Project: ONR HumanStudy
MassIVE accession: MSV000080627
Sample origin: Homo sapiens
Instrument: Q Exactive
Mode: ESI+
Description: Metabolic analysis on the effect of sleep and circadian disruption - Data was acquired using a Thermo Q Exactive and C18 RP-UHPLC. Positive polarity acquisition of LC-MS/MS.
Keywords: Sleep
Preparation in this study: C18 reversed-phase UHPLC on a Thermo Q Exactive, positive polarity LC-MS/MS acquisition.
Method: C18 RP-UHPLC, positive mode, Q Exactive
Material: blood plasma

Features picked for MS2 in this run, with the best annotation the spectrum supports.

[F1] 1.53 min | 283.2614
(57.071 m/z, 224) = C4H9+
(69.070 m/z, 96) = C5H9+
(81.070 m/z, 167) = C6H9+
(83.086 m/z, 198) = C6H11+
(89.060 m/z, 244)
(91.054 m/z, 1000) = C7H7+
(97.102 m/z, 159) = C7H13+
(121.102 m/z, 196)
(130.051 m/z, 238)
(133.087 m/z, 96)
(135.118 m/z, 107)
(147.077 m/z, 173)
(259.078 m/z, 196)
(277.087 m/z, 146)
ID: Composition C18H35O2+; not identified further. Confidence 1.00.

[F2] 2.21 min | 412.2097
(86.097 m/z, 89) = C5H12N+
(95.086 m/z, 45) = C7H11+
(104.107 m/z, 1000) = C5H14NO+
(184.073 m/z, 756) = C5H15NO4P+
(412.215 m/z, 174)
ID: Ion C17H35NO8P+, likely [M+H]+ of C17H34NO8P; structure open. Class: Glycerophospholipids. Confidence 0.96.

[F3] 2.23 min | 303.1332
(85.028 m/z, 896) = C4H5O2+
(102.092 m/z, 212) = C5H12NO+
(123.117 m/z, 143) = C9H15+
(130.067 m/z, 182)
(145.050 m/z, 115) = C6H9O4+
(172.044 m/z, 96)
(226.088 m/z, 83)
(226.897 m/z, 82)
(228.089 m/z, 436) = C13H12N2O2+•
(243.112 m/z, 1000) = C14H15N2O2+
(244.119 m/z, 179) = C14H16N2O2+•
(263.904 m/z, 387)
(285.122 m/z, 560) = C16H17N2O3+
(286.129 m/z, 150)
ID: Ion C16H19N2O4+; neutral C16H18N2O4, RDBE 9; structure open.

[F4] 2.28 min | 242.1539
(62.061 m/z, 90) = C2H8NO+
(81.071 m/z, 47) = C6H9+
(91.054 m/z, 1000) = C7H7+
(92.058 m/z, 48)
(102.091 m/z, 381) = C5H12NO+
(123.118 m/z, 218)
(137.098 m/z, 49)
(150.093 m/z, 108)
(181.101 m/z, 150) = C14H13+
(242.154 m/z, 623) = C16H20NO+ precursor
ID: Composition C16H20NO+; not identified further. Class: Benzene and substituted derivatives. Confidence 1.00.

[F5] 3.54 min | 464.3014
(76.039 m/z, 336) = C2H6NO2+
(199.151 m/z, 234)
(209.133 m/z, 260) = C16H17+
(227.146 m/z, 310)
(243.138 m/z, 368) = C16H19O2+
(307.241 m/z, 282) = C23H31+
(317.226 m/z, 357) = C24H29+
(335.236 m/z, 1000) = C24H31O+
(336.240 m/z, 347)
(337.252 m/z, 318) = C24H33O+
(353.247 m/z, 657) = C24H33O2+
(412.282 m/z, 369)
(428.280 m/z, 308) = C26H38NO4+
(446.290 m/z, 448) = C26H40NO5+
ID: Ion C26H42NO6+, likely [M+H]+ of C26H41NO6; structure open. Class: Steroids and steroid derivatives. Confidence 0.90.
Candidates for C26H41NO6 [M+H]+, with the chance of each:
  7-oxo-glycodeoxycholate, CC(CCC(=O)NCC(=O)O)C1CCC2C3C(=O)CC4CC(O)CCC4(C)C3CC(O)C12C (50%)
  not listed (50%)

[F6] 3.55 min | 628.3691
(76.040 m/z, 83) = C2H6NO2+
(95.086 m/z, 78) = C7H11+
(209.134 m/z, 130)
(211.151 m/z, 80)
(213.165 m/z, 84)
(227.146 m/z, 111)
(319.247 m/z, 245) = C17H35O5+
(337.252 m/z, 419) = C24H33O+
(338.259 m/z, 80)
(341.117 m/z, 94) = C23H17O3+
(412.283 m/z, 1000) = C23H40O6+•
(413.296 m/z, 269)
(430.301 m/z, 224)
(431.305 m/z, 104)
ID: Ion C32H54NO11+, likely [M+H]+ of C32H53NO11; structure open. Class: Steroids and steroid derivatives. Confidence 0.94.
Candidates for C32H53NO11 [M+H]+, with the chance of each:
  CC(CCC(=O)NCC(=O)O)C1CCC2C3C(O)CC4CC(OC5OC(CO)C(O)C(O)C5O)CCC4(C)C3CC(O)C12C (in silico) (15%)
  CC(CCC(=O)NCC(=O)O)C1CCC2C3C(OC4OC(CO)C(O)C(O)C4O)CC4CC(O)CCC4(C)C3CC(O)C12C (in silico) (3%)
  not listed (82%)

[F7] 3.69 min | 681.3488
(166.089 m/z, 215)
(184.075 m/z, 61)
(192.102 m/z, 1000) = C11H14NO2+
(193.108 m/z, 194)
(194.121 m/z, 230) = C6H14F2N5+
(204.105 m/z, 170) = C7H12F2N5+
(220.100 m/z, 217)
(264.089 m/z, 92)
(266.101 m/z, 405) = C12H10N8+•
(303.173 m/z, 162)
(317.189 m/z, 81)
(343.169 m/z, 79)
(389.176 m/z, 171)
(391.193 m/z, 66)
ID: Level 4: C38H42F2N8O2 | [M+H]+.

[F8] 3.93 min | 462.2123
(69.034 m/z, 232) = C4H5O+
(107.086 m/z, 44) = C8H11+
(111.045 m/z, 42)
(119.086 m/z, 1000) = C9H11+
(120.090 m/z, 115)
(129.057 m/z, 118)
(133.065 m/z, 299) = C9H9O+
(133.087 m/z, 43)
(135.082 m/z, 139)
(147.067 m/z, 204)
(149.061 m/z, 134)
(265.125 m/z, 54)
ID: Composition C24H32NO8+; not identified further. Confidence 0.99.

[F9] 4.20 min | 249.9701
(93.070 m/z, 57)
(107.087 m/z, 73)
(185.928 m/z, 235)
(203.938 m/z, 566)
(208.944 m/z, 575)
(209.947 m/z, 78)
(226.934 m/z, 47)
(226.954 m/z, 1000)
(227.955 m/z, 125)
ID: Unassigned.

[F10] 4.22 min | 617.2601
(89.060 m/z, 90)
(257.131 m/z, 90)
(285.127 m/z, 275)
(297.122 m/z, 1000)
(298.129 m/z, 110)
(299.139 m/z, 426)
(300.147 m/z, 98)
(313.117 m/z, 450)
(314.125 m/z, 174)
(581.236 m/z, 483) = C32H36F2N2O4P+
(582.254 m/z, 212)
(599.246 m/z, 526) = C32H38F2N2O5P+
(600.264 m/z, 210)
(617.263 m/z, 74) = C32H40F2N2O6P+ precursor
ID: Formula C32H39F2N2O6P ([M+H]+), rings plus double bonds: 14. No structure assigned.

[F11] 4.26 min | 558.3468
(59.050 m/z, 282) = C3H7O+
(97.101 m/z, 89) = C7H13+
(126.023 m/z, 442)
(145.103 m/z, 398)
(159.119 m/z, 270)
(171.118 m/z, 85)
(213.166 m/z, 88) = C13H25S+
(227.182 m/z, 94) = C14H27S+
(250.113 m/z, 92)
(253.197 m/z, 146) = C16H29S+
(255.212 m/z, 82) = C19H27+
(379.307 m/z, 399) = C20H43O6+
(504.314 m/z, 1000) = C29H46NO4S+
(505.327 m/z, 458)
ID: Ion C29H52NO7S+, likely [M+H]+ of C29H51NO7S; structure open. Class: Steroids and steroid derivatives. Confidence 0.90.
Candidates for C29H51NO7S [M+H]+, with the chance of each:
  CC(CCCC(C)C1CCC2C3C(O)CC4CC(O)CCC4(C)C3CC(O)C12C)C(=O)NCCS(=O)(=O)O (9%)
  CC(CCCC(C)C1CCC2C3C(O)CC4CC(O)CC(O)C4(C)C3CCC12C)C(=O)NCCS(=O)(=O)O (5%)
  not listed (86%)

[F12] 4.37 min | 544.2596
(153.832 m/z, 41)
(184.073 m/z, 576)
(302.325 m/z, 42)
(439.218 m/z, 548)
(440.226 m/z, 212)
(483.214 m/z, 85)
(485.222 m/z, 895) = C26H26FN8O+
(486.228 m/z, 503)
(503.234 m/z, 1000) = C26H28FN8O2+
(504.236 m/z, 436)
(505.246 m/z, 86) = C26H30FN8O2+
ID: Formula only (level 4): ion C28H31FN9O2+; adduct uncertain.

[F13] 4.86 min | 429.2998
(81.070 m/z, 590)
(95.085 m/z, 648) = C7H11+
(107.086 m/z, 285) = C8H11+
(109.101 m/z, 449) = C8H13+
(121.101 m/z, 370) = C9H13+
(133.065 m/z, 259)
(135.117 m/z, 456) = C10H15+
(147.117 m/z, 433) = C11H15+
(149.132 m/z, 372) = C11H17+
(161.132 m/z, 420) = C12H17+
(175.150 m/z, 315)
(189.164 m/z, 267) = C14H21+
(215.179 m/z, 436) = C16H23+
(429.300 m/z, 1000) = C27H41O4+ precursor
ID: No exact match. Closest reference: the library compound, CC(CC(O)C(=O)O)C1CCC2C3C(O)CC4CC(O)CCC4(C)C3CCC12C ([M+H-2H2O]+ 373.2737), shifted by +56.0262 (+C3H4O). That gives C27H41O4+. Treat the relationship as a lead only.

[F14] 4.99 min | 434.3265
(76.039 m/z, 1000) = C2H6NO2+
(81.070 m/z, 179) = C6H9+
(85.065 m/z, 173) = C5H9O+
(95.085 m/z, 139) = C7H11+
(107.086 m/z, 138) = C8H11+
(135.117 m/z, 197) = C10H15+
(149.132 m/z, 181) = C11H17+
(184.073 m/z, 367)
(323.272 m/z, 548) = C24H35+
(324.275 m/z, 220)
(341.284 m/z, 497) = C24H37O+
(342.286 m/z, 140)
(416.316 m/z, 903) = C26H42NO3+
(417.319 m/z, 426)
ID: C26H43NO4, [M+H]+: Glycolithocholic acid or an isomer (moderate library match). C1CC2C(CCC3(C)C(C(C)CCC(=O)NCC(=O)O)CCC23)C2(C)CCC(O)CC12. Belongs to Steroids and steroid derivatives.

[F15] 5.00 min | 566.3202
(86.096 m/z, 207) = C5H12N+
(104.107 m/z, 196) = C5H14NO+
(125.000 m/z, 53)
(146.982 m/z, 173) = C2H5NaO4P+
(184.073 m/z, 1000)
(507.248 m/z, 72) = C25H41NaO7P+
ID: Composition C28H50NNaO7P+; not identified further. Class: Glycerophospholipids. Confidence 1.00.

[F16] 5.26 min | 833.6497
(71.073 m/z, 78)
(81.070 m/z, 63) = C6H9+
(86.096 m/z, 941) = C5H12N+
(95.086 m/z, 81) = C7H11+
(104.108 m/z, 50) = C5H14NO+
(146.982 m/z, 1000) = C2H5NaO4P+
(184.073 m/z, 812)
(185.077 m/z, 73)
(650.584 m/z, 309)
(651.600 m/z, 124)
(652.604 m/z, 143)
(774.580 m/z, 104) = C44H82NNaO6P+
(775.593 m/z, 54) = C45H85NaO6P+
(776.604 m/z, 45)
ID: Ion C47H91N2NaO6P+, likely [M+Na]+ of C47H91N2O6P; structure open. Class: Sphingolipids. Confidence 0.94.

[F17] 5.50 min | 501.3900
(67.054 m/z, 260) = C5H7+
(69.070 m/z, 268) = C5H9+
(81.070 m/z, 473) = C6H9+
(83.086 m/z, 203) = C6H11+
(93.070 m/z, 203) = C7H9+
(95.085 m/z, 1000) = C7H11+
(97.101 m/z, 206) = C7H13+
(107.085 m/z, 270) = C8H11+
(109.101 m/z, 531) = C8H13+
(119.086 m/z, 215) = C9H11+
(121.101 m/z, 255) = C9H13+
(123.117 m/z, 196) = C9H15+
(133.101 m/z, 238) = C10H13+
(169.124 m/z, 211)
ID: Composition C32H53O4+; not identified further. Confidence 0.97.

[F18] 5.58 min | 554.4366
(57.070 m/z, 667) = C4H9+
(67.055 m/z, 308) = C5H7+
(69.070 m/z, 381) = C5H9+
(71.086 m/z, 654) = C5H11+
(73.029 m/z, 1000) = C3H5O2+
(81.070 m/z, 687) = C6H9+
(83.086 m/z, 381) = C6H11+
(85.101 m/z, 397) = C6H13+
(89.060 m/z, 725)
(93.070 m/z, 320) = C7H9+
(95.085 m/z, 878) = C7H11+
(109.101 m/z, 375) = C8H13+
(121.103 m/z, 389)
(133.086 m/z, 622)
ID: Composition C32H60NO6+; not identified further. Confidence 0.92.

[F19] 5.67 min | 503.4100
(57.071 m/z, 222) = C4H9+
(67.054 m/z, 345) = C5H7+
(69.070 m/z, 497) = C5H9+
(81.070 m/z, 558) = C6H9+
(83.086 m/z, 314) = C6H11+
(93.070 m/z, 277) = C7H9+
(95.085 m/z, 1000) = C7H11+
(97.101 m/z, 297) = C7H13+
(107.087 m/z, 223)
(109.101 m/z, 318) = C8H13+
(119.087 m/z, 258)
(121.101 m/z, 415) = C9H13+
(131.087 m/z, 220)
(467.387 m/z, 386) = C32H51O2+
ID: Composition C32H55O4+; not identified further. Confidence 0.99.

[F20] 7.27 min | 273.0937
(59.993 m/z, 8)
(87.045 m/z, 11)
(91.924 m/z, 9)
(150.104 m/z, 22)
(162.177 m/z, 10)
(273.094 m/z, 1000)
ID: Not annotated.

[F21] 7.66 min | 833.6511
(71.073 m/z, 76)
(81.070 m/z, 49) = C6H9+
(86.096 m/z, 986) = C5H12N+
(95.085 m/z, 50) = C7H11+
(146.982 m/z, 1000) = C2H5NaO4P+
(184.073 m/z, 92)
(650.585 m/z, 279)
(651.581 m/z, 116)
(652.602 m/z, 153)
(774.577 m/z, 99) = C44H82NNaO6P+
(775.583 m/z, 51)
(776.594 m/z, 58) = C44H84NNaO6P+
ID: Ion C47H91N2NaO6P+, likely [M+Na]+ of C47H91N2O6P; structure open. Class: Sphingolipids. Confidence 0.96.
